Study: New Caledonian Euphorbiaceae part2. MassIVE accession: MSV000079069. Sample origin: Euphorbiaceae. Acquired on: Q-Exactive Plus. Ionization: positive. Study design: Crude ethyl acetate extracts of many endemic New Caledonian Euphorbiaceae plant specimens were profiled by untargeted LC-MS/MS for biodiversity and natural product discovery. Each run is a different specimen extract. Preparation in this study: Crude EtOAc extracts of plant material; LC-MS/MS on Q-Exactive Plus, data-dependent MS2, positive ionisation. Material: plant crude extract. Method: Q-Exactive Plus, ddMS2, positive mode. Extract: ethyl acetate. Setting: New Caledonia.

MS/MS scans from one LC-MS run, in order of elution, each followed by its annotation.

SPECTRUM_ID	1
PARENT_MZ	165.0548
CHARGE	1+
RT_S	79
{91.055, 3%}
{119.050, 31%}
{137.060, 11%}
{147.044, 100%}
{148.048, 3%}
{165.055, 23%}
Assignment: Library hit: p-coumaric acid; C9H8O3; [M+H]+; O=C(O)C=Cc1ccc(O)cc1. Could also be 3-hydroxycinnamic acid (O=C(O)C=Cc1cccc(O)c1). Belongs to Phenylpropanoids and polyketides / Cinnamic acids and derivatives.
Peak formulas, by exact mass: 91.055 = C7H7+; 119.050 = C8H7O+; 147.044 = C9H7O2+; 165.055 = C9H9O3+ (precursor)

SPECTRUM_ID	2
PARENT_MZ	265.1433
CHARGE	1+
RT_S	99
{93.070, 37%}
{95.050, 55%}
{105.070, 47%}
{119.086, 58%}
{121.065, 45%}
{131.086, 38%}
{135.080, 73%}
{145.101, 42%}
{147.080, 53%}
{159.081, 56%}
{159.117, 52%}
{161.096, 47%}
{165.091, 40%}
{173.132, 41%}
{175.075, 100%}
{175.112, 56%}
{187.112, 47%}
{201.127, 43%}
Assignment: Ion C15H21O4+; neutral C15H20O4, RDBE 6; structure open.
Peak formulas, by exact mass: 93.070 = C7H9+; 95.050 = C6H7O+; 105.070 = C8H9+; 119.086 = C9H11+; 121.065 = C8H9O+; 131.086 = C10H11+; 135.080 = C9H11O+; 145.101 = C11H13+; 147.080 = C10H11O+; 159.081 = C11H11O+; 159.117 = C12H15+; 161.096 = C11H13O+; 165.091 = C10H13O2+; 173.132 = C13H17+; 175.075 = C11H11O2+; 175.112 = C12H15O+; 187.112 = C13H15O+; 201.127 = C14H17O+

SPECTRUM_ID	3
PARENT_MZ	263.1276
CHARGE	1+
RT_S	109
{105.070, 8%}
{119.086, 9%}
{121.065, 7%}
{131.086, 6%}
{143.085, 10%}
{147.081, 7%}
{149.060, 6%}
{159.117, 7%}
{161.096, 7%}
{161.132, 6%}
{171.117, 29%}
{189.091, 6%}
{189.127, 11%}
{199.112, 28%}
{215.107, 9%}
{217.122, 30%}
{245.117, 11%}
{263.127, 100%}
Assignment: Level 3: C15H18O4 | [M+H]+ | CC1C(=O)OC2C3=C(CO)C(=O)C=CC3(C)CCC12 or isomer Alternative with the same formula: 9-(hydroxymethyl)-3,6-dimethyl-3,3a,4,5,9a,9b-hexahydroazuleno[4,5-b]furan-2,7-dione (CC1=C2C(=O)C=C(CO)C2C2OC(=O)C(C)C2CC1).
Peak formulas, by exact mass: 105.070 = C8H9+; 119.086 = C9H11+; 121.065 = C8H9O+; 131.086 = C10H11+; 143.085 = C11H11+; 147.081 = C10H11O+; 149.060 = C9H9O2+; 161.096 = C11H13O+; 161.132 = C12H17+; 171.117 = C13H15+; 189.091 = C12H13O2+; 189.127 = C13H17O+; 199.112 = C14H15O+; 217.122 = C14H17O2+; 245.117 = C15H17O3+; 263.127 = C15H19O4+ (precursor)

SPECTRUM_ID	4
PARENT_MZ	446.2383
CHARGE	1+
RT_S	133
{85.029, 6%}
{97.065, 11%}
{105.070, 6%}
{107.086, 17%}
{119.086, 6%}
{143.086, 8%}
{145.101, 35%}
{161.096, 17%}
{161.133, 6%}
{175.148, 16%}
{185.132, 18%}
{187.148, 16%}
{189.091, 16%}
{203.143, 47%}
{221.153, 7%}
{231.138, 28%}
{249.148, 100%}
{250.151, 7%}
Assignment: Level 3: C21H32O9 | [M+NH4]+ | C=CC1(C)CC(O)C2C(C)C(=O)OC2C1C(C)=COC1OC(CO)C(O)C(O)C1O or isomer. (Lipids and lipid-like molecules / Prenol lipids).
Peak formulas, by exact mass: 85.029 = C4H5O2+; 97.065 = C6H9O+; 105.070 = C8H9+; 107.086 = C8H11+; 119.086 = C9H11+; 143.086 = C11H11+; 145.101 = C11H13+; 161.096 = C11H13O+; 175.148 = C13H19+; 185.132 = C14H17+; 203.143 = C14H19O+; 221.153 = C14H21O2+; 231.138 = C15H19O2+; 249.148 = C15H21O3+

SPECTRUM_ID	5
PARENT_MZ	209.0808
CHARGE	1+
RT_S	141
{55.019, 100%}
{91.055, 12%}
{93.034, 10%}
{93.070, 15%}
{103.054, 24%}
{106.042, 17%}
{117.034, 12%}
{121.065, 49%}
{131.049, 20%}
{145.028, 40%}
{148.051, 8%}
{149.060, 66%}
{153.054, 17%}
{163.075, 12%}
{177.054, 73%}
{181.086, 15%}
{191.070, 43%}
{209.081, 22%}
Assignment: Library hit: Sinapaldehyde; C11H12O4; [M+H]+; COc1cc(C=CC=O)cc(OC)c1O. Compound class: Benzenoids > Phenols.
Peak formulas, by exact mass: 55.019 = C3H3O+; 91.055 = C7H7+ benzyl/tropylium; 93.070 = C7H9+; 103.054 = C8H7+; 117.034 = C8H5O+; 121.065 = C8H9O+; 131.049 = C9H7O+; 145.028 = C9H5O2+; 149.060 = C9H9O2+; 153.054 = C8H9O3+ (piece *c1cc(OC)c(O)c(OC)c1); 177.054 = C10H9O3+ feruloyl acylium; 191.070 = C11H11O3+; 209.081 = C11H13O4+ (precursor)

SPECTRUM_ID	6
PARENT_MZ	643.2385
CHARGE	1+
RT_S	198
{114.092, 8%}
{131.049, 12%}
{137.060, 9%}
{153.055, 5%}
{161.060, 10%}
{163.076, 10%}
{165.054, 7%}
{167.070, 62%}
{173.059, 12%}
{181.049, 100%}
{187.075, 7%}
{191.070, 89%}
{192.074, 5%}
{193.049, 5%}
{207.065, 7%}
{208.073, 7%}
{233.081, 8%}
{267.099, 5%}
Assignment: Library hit: HDPP-syringaresinol; C33H38O13; [M+H]+; Oc1c(OC)cc(C(=O)C(CO)Oc2c(OC)cc(C3OCC4C(c5cc(OC)c(O)c(OC)c5)OCC34)cc2OC)cc1OC.
Peak formulas, by exact mass: 131.049 = C9H7O+; 137.060 = C8H9O2+; 153.055 = C8H9O3+ (piece *c1cc(OC)c(O)c(OC)c1); 161.060 = C10H9O2+; 163.076 = C10H11O2+; 165.054 = C9H9O3+; 167.070 = C9H11O3+; 173.059 = C11H9O2+; 181.049 = C9H9O4+ (piece *C(=O)c1cc(OC)c(O)c(OC)c1); 187.075 = C12H11O2+; 191.070 = C11H11O3+; 207.065 = C11H11O4+; 233.081 = C13H13O4+

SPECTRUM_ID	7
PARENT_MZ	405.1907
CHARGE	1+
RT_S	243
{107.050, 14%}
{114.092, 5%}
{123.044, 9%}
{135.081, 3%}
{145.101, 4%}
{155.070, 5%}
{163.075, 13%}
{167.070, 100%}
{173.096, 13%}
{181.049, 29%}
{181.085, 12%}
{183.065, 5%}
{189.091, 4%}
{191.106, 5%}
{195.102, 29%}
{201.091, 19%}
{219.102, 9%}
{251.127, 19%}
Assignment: C22H28O7, seen as [M+H]+. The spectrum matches Fragransin B2, COc1cc(C2OC(c3cc(OC)c(O)c(OC)c3)C(C)C2C)cc(OC)c1O (MSI level 2). Compound class: Furanoid lignans.
Peak formulas, by exact mass: 107.050 = C7H7O+; 123.044 = C7H7O2+; 135.081 = C9H11O+; 145.101 = C11H13+; 155.070 = C8H11O3+ (piece *c1cc(OC)c(O)c(OC)c1); 163.075 = C10H11O2+; 167.070 = C9H11O3+; 173.096 = C12H13O+; 181.049 = C9H9O4+; 181.085 = C10H13O3+; 183.065 = C9H11O4+; 189.091 = C12H13O2+; 191.106 = C12H15O2+; 195.102 = C11H15O3+; 201.091 = C13H13O2+; 219.102 = C13H15O3+

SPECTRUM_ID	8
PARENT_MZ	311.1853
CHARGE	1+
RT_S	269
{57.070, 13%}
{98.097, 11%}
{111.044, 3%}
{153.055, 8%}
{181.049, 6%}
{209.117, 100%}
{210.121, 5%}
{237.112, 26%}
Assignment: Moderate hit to pranolium, CC(C)[N+](C)(C)CC(O)COc1cccc2ccccc12; C18H26NO2 as [M+Na]+. The formula is firmer than the structure. Compound class: Naphthalenes.
Peak formulas, by exact mass: 57.070 = C4H9+; 111.044 = C6H7O2+; 209.117 = C13H16NNa+•; 237.112 = C14H16NNaO+•

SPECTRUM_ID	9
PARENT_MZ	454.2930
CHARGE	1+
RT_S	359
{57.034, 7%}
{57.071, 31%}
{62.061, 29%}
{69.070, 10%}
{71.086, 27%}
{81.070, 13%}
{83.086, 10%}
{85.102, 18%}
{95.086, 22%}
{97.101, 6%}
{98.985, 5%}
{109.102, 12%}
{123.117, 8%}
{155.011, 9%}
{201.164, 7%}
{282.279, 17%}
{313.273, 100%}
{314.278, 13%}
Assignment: Lipid: LPE 16:0 (C21H44NO7P, [M+H]+).
Peak formulas, by exact mass: 57.034 = C3H5O+; 57.071 = C4H9+; 62.061 = C2H8NO+; 69.070 = C5H9+; 71.086 = C5H11+; 81.070 = C6H9+; 83.086 = C6H11+; 85.102 = C6H13+; 95.086 = C7H11+; 97.101 = C7H13+; 98.985 = H4O4P+; 109.102 = C8H13+; 123.117 = C9H15+; 155.011 = C3H8O5P+; 201.164 = C15H21+; 282.279 = C18H36NO+; 313.273 = C19H37O3+

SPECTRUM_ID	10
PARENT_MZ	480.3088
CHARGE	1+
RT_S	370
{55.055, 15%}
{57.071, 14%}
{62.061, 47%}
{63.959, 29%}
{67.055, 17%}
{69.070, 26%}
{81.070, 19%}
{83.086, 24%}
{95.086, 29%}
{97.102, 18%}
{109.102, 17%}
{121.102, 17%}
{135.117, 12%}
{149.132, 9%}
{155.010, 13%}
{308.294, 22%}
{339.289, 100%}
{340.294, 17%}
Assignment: LPE 18:1, C23H46NO7P, [M+H]+; lysophosphatidylethanolamine by its class-specific fragments. Double-bond position and branching are not determined.
Peak formulas, by exact mass: 55.055 = C4H7+; 57.071 = C4H9+; 62.061 = C2H8NO+; 67.055 = C5H7+; 69.070 = C5H9+; 81.070 = C6H9+; 83.086 = C6H11+; 95.086 = C7H11+; 97.102 = C7H13+; 109.102 = C8H13+; 121.102 = C9H13+; 135.117 = C10H15+; 149.132 = C11H17+; 155.010 = C3H8O5P+; 339.289 = C21H39O3+

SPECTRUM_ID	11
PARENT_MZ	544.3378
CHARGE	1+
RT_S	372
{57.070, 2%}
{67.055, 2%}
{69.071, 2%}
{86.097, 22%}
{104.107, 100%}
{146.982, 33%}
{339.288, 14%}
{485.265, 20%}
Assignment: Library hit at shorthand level: LPC 18:1 | C26H52NO7P | [M+Na]+. Compound class: lysophosphatidylcholine.
Peak formulas, by exact mass: 86.097 = C5H12N+; 104.107 = C5H14NO+; 146.982 = C2H5NaO4P+; 339.288 = C19H40NaO3+; 485.265 = C23H43NaO7P+

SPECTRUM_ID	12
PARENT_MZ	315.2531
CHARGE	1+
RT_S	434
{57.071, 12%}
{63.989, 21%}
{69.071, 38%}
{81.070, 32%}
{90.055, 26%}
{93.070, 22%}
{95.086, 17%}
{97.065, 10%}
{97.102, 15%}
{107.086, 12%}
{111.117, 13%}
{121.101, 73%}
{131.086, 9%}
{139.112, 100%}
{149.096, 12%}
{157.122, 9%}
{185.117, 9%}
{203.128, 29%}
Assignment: Neutral formula C18H34O4 ([M+H]+); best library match Dibutyl sebacate, SMILES CCCCOC(=O)CCCCCCCCC(=O)OCCCC. Compound class: Fatty Acyls.
Peak formulas, by exact mass: 57.071 = C4H9+ (piece *CCCC); 69.071 = C5H9+; 81.070 = C6H9+; 93.070 = C7H9+; 95.086 = C7H11+; 97.065 = C6H9O+; 97.102 = C7H13+; 107.086 = C8H11+; 111.117 = C8H15+; 121.101 = C9H13+; 131.086 = C10H11+; 139.112 = C9H15O+; 149.096 = C10H13O+; 157.122 = C9H17O2+ (piece *CCCCC(=O)OCCCC); 185.117 = C10H17O3+; 203.128 = C10H19O4+
